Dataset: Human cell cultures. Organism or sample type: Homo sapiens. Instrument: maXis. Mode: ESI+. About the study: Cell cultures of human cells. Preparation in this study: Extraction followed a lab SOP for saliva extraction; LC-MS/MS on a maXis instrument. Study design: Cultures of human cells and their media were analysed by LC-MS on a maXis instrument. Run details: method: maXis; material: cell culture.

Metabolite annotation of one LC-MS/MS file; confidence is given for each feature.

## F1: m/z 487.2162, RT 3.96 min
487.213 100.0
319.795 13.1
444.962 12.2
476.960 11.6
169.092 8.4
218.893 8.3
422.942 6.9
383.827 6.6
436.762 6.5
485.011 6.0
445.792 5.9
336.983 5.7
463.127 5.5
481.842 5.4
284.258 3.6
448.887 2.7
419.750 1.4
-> Not annotated.

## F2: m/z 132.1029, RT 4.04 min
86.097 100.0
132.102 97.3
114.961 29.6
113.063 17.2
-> Ion C6H14NO2+, likely [M+H]+ of C6H13NO2; structure open.
Peak assignments: 86.097 C5H12N+ (CH2O2 lost); 132.102 C6H14NO2+ precursor
Ranked candidates for C6H13NO2 [M+H]+: Isoleucine, CCC(C)C(N)C(=O)O, p=0.30; Leucine, CC(C)CC(N)C(=O)O, p=0.04; not listed, p=0.66

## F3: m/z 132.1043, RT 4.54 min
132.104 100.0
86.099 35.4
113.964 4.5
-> Ion C6H14NO2+, likely [M+H]+ of C6H13NO2; structure open.
Peak assignments: 86.099 C5H12N+ (CH2O2 lost); 132.104 C6H14NO2+ precursor
Ranked candidates for C6H13NO2 [M+H]+: Leucine, CC(C)CC(N)C(=O)O, p=0.25; Isoleucine, CCC(C)C(N)C(=O)O, p=0.11; not listed, p=0.64

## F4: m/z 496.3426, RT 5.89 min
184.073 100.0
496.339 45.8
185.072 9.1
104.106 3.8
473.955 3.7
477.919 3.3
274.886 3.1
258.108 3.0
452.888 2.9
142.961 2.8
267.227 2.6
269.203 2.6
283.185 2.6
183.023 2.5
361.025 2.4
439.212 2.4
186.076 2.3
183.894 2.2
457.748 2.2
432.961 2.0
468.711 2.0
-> Composition C24H51NO7P+; not identified further. Class: Glycerophospholipids.
Peak assignments: 184.073 C5H15NO4P+; 496.339 C24H51NO7P+ precursor

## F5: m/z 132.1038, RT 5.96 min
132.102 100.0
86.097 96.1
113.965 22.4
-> Ion C6H14NO2+, likely [M+H]+ of C6H13NO2; structure open. Class: Carboxylic acids and derivatives.
Peak assignments: 86.097 C5H12N+ (CH2O2 lost); 132.102 C6H14NO2+ precursor
Ranked candidates for C6H13NO2 [M+H]+: Leucine, CC(C)CC(N)C(=O)O, p=0.25; Isoleucine, CCC(C)C(N)C(=O)O, p=0.11; not listed, p=0.64

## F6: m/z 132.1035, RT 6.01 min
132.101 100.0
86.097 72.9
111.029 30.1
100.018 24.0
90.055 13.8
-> Ion C6H14NO2+, likely [M+H]+ of C6H13NO2; structure open.
Peak assignments: 86.097 C5H12N+ (CH2O2 lost); 90.055 C3H8NO2+ (C3H6 lost); 132.101 C6H14NO2+ precursor
Ranked candidates for C6H13NO2 [M+H]+: Isoleucine, CCC(C)C(N)C(=O)O, p=0.30; Leucine, CC(C)CC(N)C(=O)O, p=0.05; 2-(propylamino)propanoic acid, CCCNC(C)C(=O)O, p=0.04; not listed, p=0.61

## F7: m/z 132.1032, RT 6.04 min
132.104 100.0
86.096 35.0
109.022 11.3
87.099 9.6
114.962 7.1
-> Ion C6H14NO2+, likely [M+H]+ of C6H13NO2; structure open. Class: Carboxylic acids and derivatives.
Peak assignments: 86.096 C5H12N+ (CH2O2 lost); 132.104 C6H14NO2+ precursor
Ranked candidates for C6H13NO2 [M+H]+: Leucine, CC(C)CC(N)C(=O)O, p=0.30; Isoleucine, CCC(C)C(N)C(=O)O, p=0.04; not listed, p=0.66

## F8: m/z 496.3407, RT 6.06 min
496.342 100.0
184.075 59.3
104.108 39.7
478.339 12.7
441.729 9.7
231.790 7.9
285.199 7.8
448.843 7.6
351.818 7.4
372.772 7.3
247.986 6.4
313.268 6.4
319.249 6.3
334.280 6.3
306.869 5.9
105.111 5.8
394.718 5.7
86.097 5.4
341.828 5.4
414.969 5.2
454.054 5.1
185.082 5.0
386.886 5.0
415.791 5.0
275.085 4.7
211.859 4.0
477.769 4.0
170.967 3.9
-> Level 3: LPC 16:0 | C24H50NO7P | [M+H]+.
Peak assignments: 86.097 C5H12N+; 104.108 C5H14NO+; 185.082 C9H13O4+; 496.342 C24H51NO7P+ precursor

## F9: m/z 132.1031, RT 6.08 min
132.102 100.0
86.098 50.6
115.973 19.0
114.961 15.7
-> Ion C6H14NO2+, likely [M+H]+ of C6H13NO2; structure open.
Peak assignments: 86.098 C5H12N+ (CH2O2 lost); 132.102 C6H14NO2+ precursor
Ranked candidates for C6H13NO2 [M+H]+: Isoleucine, CCC(C)C(N)C(=O)O, p=0.30; Leucine, CC(C)CC(N)C(=O)O, p=0.04; not listed, p=0.66

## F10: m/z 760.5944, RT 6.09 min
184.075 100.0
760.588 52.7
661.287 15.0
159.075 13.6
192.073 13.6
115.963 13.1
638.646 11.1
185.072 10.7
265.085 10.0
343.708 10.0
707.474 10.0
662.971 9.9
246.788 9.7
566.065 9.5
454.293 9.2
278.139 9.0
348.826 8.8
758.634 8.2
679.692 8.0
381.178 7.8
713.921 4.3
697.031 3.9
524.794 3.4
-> Lipid: PC 34:1 (C42H82NO8P, [M+H]+).
Peak assignments: 278.139 C15H20NO4+; 454.293 C21H45NO7P+; 760.588 C42H83NO8P+ precursor

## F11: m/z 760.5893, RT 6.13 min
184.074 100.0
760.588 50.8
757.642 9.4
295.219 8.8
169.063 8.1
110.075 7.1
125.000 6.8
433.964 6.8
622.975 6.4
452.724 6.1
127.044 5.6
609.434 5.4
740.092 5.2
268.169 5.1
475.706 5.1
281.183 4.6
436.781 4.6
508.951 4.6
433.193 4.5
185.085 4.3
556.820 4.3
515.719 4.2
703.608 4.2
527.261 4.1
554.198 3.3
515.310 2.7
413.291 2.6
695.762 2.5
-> [M+H]+ of PC 34:1, C42H82NO8P (rule-based lipid annotation). Only the total of carbons and double bonds is known.
Peak assignments: 125.000 C2H6O4P+; 169.063 C5H14O4P+; 184.074 C5H15NO4P+; 760.588 C42H83NO8P+ precursor

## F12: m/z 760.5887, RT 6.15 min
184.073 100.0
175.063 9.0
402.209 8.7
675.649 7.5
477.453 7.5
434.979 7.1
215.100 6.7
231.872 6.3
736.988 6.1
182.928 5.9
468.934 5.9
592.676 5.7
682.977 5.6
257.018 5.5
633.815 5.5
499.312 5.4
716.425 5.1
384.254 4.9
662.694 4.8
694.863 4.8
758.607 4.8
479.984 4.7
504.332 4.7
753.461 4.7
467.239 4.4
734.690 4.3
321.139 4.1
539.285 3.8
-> Fragments are those of a phosphatidylcholine. Mass fits PC 34:1, C42H82NO8P, as [M+H]+.
Peak assignments: 184.073 C5H15NO4P+

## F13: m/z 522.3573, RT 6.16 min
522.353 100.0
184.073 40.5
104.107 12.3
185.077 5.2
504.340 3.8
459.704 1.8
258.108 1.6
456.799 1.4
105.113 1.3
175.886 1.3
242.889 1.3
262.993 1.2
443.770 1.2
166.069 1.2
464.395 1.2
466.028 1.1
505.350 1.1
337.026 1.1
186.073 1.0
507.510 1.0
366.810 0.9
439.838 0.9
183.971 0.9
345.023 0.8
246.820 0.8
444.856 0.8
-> lysophosphatidylcholine; LPC 18:1; C26H52NO7P; [M+H]+.
Peak assignments: 104.107 C5H14NO+; 184.073 C5H15NO4P+; 522.353 C26H53NO7P+ precursor

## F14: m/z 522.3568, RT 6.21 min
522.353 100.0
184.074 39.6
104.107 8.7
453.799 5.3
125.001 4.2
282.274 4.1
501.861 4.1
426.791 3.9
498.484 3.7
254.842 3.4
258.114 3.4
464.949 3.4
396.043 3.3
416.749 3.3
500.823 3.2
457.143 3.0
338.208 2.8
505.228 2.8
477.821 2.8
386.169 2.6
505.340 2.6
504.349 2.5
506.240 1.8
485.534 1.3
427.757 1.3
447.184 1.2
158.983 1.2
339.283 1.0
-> Level 3: LPC 18:1 | C26H52NO7P | [M+H]+.
Peak assignments: 104.107 C5H14NO+; 125.001 C2H6O4P+; 184.074 C5H15NO4P+; 338.208 C15H33NO5P+; 504.349 C26H51NO6P+ (H2O lost); 522.353 C26H53NO7P+ precursor

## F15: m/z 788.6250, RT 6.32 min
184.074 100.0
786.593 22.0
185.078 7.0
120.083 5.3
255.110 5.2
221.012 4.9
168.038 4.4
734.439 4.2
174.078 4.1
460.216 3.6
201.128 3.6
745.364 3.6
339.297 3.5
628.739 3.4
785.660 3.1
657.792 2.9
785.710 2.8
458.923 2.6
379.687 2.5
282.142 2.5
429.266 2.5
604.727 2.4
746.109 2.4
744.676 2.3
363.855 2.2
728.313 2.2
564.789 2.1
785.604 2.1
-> [M+H]+ of PC 36:1, C44H86NO8P (rule-based lipid annotation).
Peak assignments: 120.083 C8H10N+; 174.078 C7H12NO4+; 184.074 C5H15NO4P+

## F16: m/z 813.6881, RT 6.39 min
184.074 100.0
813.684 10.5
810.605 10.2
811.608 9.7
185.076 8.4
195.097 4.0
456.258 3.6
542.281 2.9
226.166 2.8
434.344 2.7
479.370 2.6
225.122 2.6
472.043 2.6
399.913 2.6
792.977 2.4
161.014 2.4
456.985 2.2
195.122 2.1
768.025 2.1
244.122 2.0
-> [M+H]+ of SM 42:2;O2, C47H93N2O6P (rule-based lipid annotation). Sum composition; the individual chains are not resolved.
Peak assignments: 184.074 C5H15NO4P+; 813.684 C47H94N2O6P+ precursor

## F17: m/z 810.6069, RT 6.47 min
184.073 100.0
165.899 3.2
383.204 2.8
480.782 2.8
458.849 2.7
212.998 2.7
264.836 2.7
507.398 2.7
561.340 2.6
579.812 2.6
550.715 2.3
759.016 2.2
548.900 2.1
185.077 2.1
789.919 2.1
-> Composition C44H86NNaO8P+; not identified further. This ion alone may not settle the call.

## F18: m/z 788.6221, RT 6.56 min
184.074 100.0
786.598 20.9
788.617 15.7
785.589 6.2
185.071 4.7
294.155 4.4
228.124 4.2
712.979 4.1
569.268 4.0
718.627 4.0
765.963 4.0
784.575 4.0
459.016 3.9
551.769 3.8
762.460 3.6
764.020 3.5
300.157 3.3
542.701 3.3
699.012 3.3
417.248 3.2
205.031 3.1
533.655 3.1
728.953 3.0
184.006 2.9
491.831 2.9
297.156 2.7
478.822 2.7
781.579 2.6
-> PC 36:1, C44H86NO8P, [M+H]+; phosphatidylcholine by its class-specific fragments.
Peak assignments: 184.074 C5H15NO4P+; 228.124 C11H18NO4+; 788.617 C44H87NO8P+ precursor

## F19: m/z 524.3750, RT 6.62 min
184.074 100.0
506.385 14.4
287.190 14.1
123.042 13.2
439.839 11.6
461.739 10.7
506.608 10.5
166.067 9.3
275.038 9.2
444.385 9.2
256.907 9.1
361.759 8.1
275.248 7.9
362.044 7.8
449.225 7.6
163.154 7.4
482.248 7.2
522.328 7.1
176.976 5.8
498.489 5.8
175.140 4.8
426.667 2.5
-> Composition C26H55NO7P+; not identified further.
Peak assignments: 166.067 C12H8N+; 184.074 C5H15NO4P+

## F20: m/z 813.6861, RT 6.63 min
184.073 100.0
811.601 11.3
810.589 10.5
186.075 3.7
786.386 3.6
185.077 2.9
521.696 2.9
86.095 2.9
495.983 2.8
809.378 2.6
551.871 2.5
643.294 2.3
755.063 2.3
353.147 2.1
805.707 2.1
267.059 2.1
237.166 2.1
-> SM 42:2;O2, C47H93N2O6P, [M+H]+; sphingomyelin by its class-specific fragments.
Peak assignments: 184.073 C5H15NO4P+

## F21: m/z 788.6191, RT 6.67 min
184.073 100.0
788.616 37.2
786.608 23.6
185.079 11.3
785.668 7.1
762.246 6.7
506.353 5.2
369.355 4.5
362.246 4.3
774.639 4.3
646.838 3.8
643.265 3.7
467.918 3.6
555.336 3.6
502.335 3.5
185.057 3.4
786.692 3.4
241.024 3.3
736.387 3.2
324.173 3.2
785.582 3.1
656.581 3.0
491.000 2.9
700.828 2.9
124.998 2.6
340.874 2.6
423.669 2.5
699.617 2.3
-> PC 36:1, C44H86NO8P, [M+H]+; phosphatidylcholine by its class-specific fragments.
Peak assignments: 184.073 C5H15NO4P+; 369.355 C27H45+; 788.616 C44H87NO8P+ precursor

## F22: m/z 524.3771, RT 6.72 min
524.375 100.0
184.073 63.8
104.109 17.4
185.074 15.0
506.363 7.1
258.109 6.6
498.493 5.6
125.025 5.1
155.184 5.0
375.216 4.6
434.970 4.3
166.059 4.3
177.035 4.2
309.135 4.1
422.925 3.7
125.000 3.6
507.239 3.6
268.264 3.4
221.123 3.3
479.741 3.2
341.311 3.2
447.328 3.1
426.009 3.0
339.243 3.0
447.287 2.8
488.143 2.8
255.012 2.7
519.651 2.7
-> lysophosphatidylcholine; LPC 18:0; C26H54NO7P; [M+H]+.
Peak assignments: 104.109 C5H14NO+; 125.000 C2H6O4P+; 125.025 C6H5O3+; 184.073 C5H15NO4P+; 258.109 C8H21NO6P+; 268.264 C17H34NO+; 447.287 C23H44O6P+ (C3H11NO lost); 447.328 C24H48O5P+ (C2H7NO2 lost); 506.363 C26H53NO6P+ (H2O lost); 524.375 C26H55NO7P+ precursor
